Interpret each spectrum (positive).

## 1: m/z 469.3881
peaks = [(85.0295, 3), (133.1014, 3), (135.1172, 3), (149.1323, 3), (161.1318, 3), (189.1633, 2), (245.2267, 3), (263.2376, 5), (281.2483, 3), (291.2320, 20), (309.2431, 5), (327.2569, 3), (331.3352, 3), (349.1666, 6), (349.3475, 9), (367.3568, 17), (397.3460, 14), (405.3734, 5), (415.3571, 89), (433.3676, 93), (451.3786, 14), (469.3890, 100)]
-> Assigned ions: 433.3676 C28H49O3+, 415.3571 C28H47O2+, 367.3568 C24H47O2+. C28H53O5+; most likely C28H52O5 as [M+H]+. No structure assigned. It comes off at 87 s.

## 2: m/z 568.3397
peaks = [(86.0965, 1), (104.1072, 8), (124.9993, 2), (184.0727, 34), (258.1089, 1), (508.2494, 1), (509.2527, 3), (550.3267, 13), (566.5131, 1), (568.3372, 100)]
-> Fragments are those of a lysophosphatidylcholine. Mass fits LPC 22:6, C30H50NO7P, as [M+H]+. It comes off at 78 s.

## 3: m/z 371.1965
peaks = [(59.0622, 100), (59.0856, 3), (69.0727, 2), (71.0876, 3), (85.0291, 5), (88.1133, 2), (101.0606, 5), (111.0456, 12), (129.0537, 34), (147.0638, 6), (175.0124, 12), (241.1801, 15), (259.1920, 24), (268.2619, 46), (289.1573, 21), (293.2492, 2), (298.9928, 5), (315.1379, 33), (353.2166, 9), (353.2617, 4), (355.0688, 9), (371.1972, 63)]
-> Unassigned. It comes off at 65 s.

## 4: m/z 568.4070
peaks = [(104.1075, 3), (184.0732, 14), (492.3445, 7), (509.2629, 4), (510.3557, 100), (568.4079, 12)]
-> No confident match or formula. It comes off at 122 s.

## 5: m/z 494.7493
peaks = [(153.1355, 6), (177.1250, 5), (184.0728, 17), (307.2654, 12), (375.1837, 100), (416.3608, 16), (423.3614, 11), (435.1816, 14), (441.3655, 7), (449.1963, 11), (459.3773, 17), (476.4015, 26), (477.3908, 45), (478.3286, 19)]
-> No annotation. It comes off at 96 s.

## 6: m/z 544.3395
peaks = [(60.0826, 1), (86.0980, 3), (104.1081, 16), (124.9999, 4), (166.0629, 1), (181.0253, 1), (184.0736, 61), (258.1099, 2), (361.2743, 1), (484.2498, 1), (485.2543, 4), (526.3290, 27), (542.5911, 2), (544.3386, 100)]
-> Main product ions: 526.3290 C28H49NO6P+, 184.0736 C5H15NO4P+, 124.9999 C2H6O4P+, 104.1081 C5H14NO+. Fragments are those of a lysophosphatidylcholine. Mass fits LPC 20:4, C28H50NO7P, as [M+H]+. The chain is known only by its carbons and double bonds. It comes off at 80 s.

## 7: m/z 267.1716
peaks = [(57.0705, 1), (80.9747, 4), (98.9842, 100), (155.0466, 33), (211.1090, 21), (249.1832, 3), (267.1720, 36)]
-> [M+H]+ of C12H27O4P: Tributyl phosphate, CCCCOP(=O)(OCCCC)OCCCC. Class: Organic phosphoric acids and derivatives. It comes off at 67 s.
Ranked candidates for C12H27O4P [M+H]+: Tributyl phosphate, CCCCOP(=O)(OCCCC)OCCCC (0.92); not listed (0.08)

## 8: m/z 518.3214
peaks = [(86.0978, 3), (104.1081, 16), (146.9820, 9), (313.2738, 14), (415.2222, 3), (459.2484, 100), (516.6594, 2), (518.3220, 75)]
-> Losses: C3H9N (trimethylamine) to 459.2484. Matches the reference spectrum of LPC 16:0: C24H50NO7P, ion [M+Na]+. The spectrum gives chain length, not branching or attachment site. It comes off at 96 s.

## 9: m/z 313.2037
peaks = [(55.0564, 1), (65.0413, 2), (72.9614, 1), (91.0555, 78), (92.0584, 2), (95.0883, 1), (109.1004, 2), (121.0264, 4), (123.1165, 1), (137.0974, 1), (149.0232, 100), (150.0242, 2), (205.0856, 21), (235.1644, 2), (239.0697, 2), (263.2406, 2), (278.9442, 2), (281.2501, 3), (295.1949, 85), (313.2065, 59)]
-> Not annotated. It comes off at 134 s.

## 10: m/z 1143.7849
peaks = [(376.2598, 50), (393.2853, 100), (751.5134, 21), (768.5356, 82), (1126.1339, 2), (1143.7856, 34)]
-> Not annotated. It comes off at 43 s.

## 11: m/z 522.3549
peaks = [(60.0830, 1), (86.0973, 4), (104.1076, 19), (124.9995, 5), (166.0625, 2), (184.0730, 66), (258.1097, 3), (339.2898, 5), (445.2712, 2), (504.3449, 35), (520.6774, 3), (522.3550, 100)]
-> Main product ions: 504.3449 C26H51NO6P+, 184.0730 C5H15NO4P+, 104.1076 C5H14NO+. [M+H]+ of LPC 18:1, C26H52NO7P (rule-based lipid annotation). It comes off at 112 s.

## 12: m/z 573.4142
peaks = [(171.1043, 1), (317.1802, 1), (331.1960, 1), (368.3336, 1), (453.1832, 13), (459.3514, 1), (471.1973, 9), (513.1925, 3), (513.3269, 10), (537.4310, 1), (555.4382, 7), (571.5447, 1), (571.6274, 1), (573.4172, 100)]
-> Not annotated. It comes off at 136 s.

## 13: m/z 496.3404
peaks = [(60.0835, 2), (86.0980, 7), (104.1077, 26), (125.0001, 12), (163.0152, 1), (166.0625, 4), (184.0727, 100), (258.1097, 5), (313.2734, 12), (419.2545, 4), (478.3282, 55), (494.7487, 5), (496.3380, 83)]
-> Fragment formulas: 478.3282 C24H49NO6P+, 313.2734 C19H37O3+, 184.0727 C5H15NO4P+, 104.1077 C5H14NO+. Fragments are those of a lysophosphatidylcholine. Mass fits LPC 16:0, C24H50NO7P, as [M+H]+. Branching and the place of the chain on the backbone are not determined. It comes off at 94 s.

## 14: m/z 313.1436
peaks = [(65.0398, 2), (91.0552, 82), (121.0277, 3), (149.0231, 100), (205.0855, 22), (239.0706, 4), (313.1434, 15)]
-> Peaks explained: 149.0231 C8H5O3+, 91.0552 C7H7+. Ion formula C19H21O4+; adduct and structure open. It comes off at 64 s.

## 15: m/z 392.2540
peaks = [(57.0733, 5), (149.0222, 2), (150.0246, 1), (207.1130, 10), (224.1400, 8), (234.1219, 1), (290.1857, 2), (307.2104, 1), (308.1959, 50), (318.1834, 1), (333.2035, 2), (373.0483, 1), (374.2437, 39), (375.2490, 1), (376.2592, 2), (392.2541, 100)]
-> Peaks explained: 374.2437 C21H32N3O3+, 308.1959 C16H26N3O3+, 224.1400 C11H18N3O2+, 207.1130 C11H15N2O2+, 149.0222 C8H5O3+. Ion formula C21H34N3O4+; adduct and structure open. Class: Benzene and substituted derivatives. It comes off at 46 s.

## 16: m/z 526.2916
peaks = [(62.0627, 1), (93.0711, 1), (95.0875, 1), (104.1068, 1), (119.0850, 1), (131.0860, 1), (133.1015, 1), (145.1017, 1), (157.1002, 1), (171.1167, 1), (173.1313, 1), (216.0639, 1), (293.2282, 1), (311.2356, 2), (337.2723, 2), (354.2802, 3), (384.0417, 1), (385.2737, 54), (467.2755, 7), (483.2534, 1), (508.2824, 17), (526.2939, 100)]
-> Assigned ions: 508.2824 C27H43NO6P+, 354.2802 C24H36NO+. Fragments are those of a lysophosphatidylethanolamine. Mass fits LPE 22:6, C27H44NO7P, as [M+H]+. Double-bond position and branching are not determined. It comes off at 76 s.

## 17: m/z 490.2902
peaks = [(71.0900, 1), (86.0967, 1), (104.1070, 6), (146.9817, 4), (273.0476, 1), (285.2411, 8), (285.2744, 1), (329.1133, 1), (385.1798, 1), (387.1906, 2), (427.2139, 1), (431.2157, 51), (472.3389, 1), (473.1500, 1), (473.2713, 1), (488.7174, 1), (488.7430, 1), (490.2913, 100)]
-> Peaks explained: 431.2157 C19H37NaO7P+, 387.1906 C17H33NaO6P+, 285.2411 C17H33O3+, 146.9817 C2H5NaO4P+, 104.1070 C5H14NO+, 86.0967 C5H12N+. Level 3: C22H46NO7P | [M+Na]+ | LPC 14:0 or isomer. The spectrum gives chain length, not branching or attachment site. It comes off at 66 s.

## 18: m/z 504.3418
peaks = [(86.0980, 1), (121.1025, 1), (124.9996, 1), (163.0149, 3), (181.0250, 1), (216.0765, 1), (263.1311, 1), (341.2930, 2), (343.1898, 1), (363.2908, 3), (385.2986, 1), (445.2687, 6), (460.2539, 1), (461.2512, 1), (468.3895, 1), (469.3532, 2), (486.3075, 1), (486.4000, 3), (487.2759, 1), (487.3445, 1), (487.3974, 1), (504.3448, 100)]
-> Not annotated. It comes off at 109 s.

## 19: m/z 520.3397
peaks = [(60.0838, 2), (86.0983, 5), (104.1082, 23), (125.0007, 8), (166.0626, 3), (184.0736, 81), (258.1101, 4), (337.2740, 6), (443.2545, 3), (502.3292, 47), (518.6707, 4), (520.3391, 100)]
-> Fragment formulas: 502.3292 C26H49NO6P+, 337.2740 C21H37O3+, 258.1101 C8H21NO6P+, 184.0736 C5H15NO4P+, 125.0007 C2H6O4P+. Level 3: LPC 18:2 | C26H50NO7P | [M+H]+. The chain is known only by its carbons and double bonds. It comes off at 80 s.

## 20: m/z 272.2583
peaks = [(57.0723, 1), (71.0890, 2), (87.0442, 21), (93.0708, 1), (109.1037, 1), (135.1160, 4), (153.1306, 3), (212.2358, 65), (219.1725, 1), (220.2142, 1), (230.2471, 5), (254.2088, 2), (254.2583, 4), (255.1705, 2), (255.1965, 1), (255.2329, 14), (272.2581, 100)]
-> C16H34NO2+; most likely C16H33NO2 as [M+H]+. No structure assigned. It comes off at 77 s.
Ranked candidates for C16H33NO2 [M+H]+: CCCCCCCCCCCCNCCOC(C)=O (in silico) (0.13); not listed (0.87)

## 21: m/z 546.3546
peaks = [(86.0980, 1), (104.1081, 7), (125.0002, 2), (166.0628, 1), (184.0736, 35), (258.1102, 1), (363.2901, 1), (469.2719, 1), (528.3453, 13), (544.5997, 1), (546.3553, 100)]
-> Fragments: 528.3453 C28H51NO6P+, 184.0736 C5H15NO4P+, 125.0002 C2H6O4P+. LPC 20:3, C28H52NO7P, [M+H]+; lysophosphatidylcholine by its class-specific fragments. The chain is known only by its carbons and double bonds. It comes off at 96 s.

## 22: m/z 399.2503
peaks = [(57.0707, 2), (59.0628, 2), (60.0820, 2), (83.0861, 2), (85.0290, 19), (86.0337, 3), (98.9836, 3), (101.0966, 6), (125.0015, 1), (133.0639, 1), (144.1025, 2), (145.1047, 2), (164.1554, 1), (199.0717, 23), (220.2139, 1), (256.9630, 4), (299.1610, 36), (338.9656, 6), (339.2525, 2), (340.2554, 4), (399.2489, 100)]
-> Fragments: 299.1610 C12H28O6P+, 199.0717 C6H16O5P+, 101.0966 C6H13O+, 98.9836 H4O4P+, 85.0290 C4H5O2+, 57.0707 C4H9+. [M+H]+ of C18H39O7P: Tri(butoxyethyl)phosphate, CCCCOCCOP(=O)(OCCOCCCC)OCCOCCCC. It comes off at 68 s.
Ranked candidates for C18H39O7P [M+H]+: Tri(butoxyethyl)phosphate, CCCCOCCOP(=O)(OCCOCCCC)OCCOCCCC (0.94); not listed (0.06)

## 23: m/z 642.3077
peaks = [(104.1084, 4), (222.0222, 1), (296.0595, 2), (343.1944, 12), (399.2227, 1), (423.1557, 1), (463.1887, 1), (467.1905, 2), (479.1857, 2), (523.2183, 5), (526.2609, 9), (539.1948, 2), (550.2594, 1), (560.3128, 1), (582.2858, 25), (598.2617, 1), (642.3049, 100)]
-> Unknown. It comes off at 78 s.

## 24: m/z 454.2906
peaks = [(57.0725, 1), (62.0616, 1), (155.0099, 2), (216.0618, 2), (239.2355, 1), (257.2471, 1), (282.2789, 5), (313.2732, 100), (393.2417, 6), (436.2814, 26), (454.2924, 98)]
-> Peaks explained: 436.2814 C21H43NO6P+, 393.2417 C19H38O6P+, 313.2732 C19H37O3+. [M+H]+ of LPE 16:0, C21H44NO7P (rule-based lipid annotation). Branching and the place of the chain on the backbone are not determined. It comes off at 99 s.

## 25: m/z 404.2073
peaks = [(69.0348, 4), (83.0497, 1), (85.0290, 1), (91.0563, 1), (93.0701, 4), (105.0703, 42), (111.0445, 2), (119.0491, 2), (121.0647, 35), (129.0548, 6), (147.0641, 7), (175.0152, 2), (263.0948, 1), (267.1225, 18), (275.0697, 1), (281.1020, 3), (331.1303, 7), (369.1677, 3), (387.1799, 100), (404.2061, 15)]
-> Peaks explained: 387.1799 C22H27O6+, 121.0647 C8H9O+, 105.0703 C8H9+. C22H30NO6+; most likely C22H26O6 as [M+NH4]+. No structure assigned. It comes off at 36 s.
Ranked candidates for C22H26O6 [M+NH4]+: Cc1ccc(C2OC3COC(c4ccc(C)cc4)OC3C(C(O)CO)O2)cc1 (0.47); Cc1cccc(C2OC3COC(c4cccc(C)c4)OC3C(C(O)CO)O2)c1 (0.06); Cc1ccccc1C1OC2COC(c3ccccc3C)OC2C(C(O)CO)O1 (0.05); Cc1ccc(C2OCC(C3OC(c4ccc(C)cc4)OC3C(O)CO)O2)cc1 (0.04); not listed (0.38)

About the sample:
Organism: Homo sapiens
Preparation in this study: Serum lipid extraction.
Clinical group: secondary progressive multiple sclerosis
Method: LC-QTOF positive mode
Material: serum
Title: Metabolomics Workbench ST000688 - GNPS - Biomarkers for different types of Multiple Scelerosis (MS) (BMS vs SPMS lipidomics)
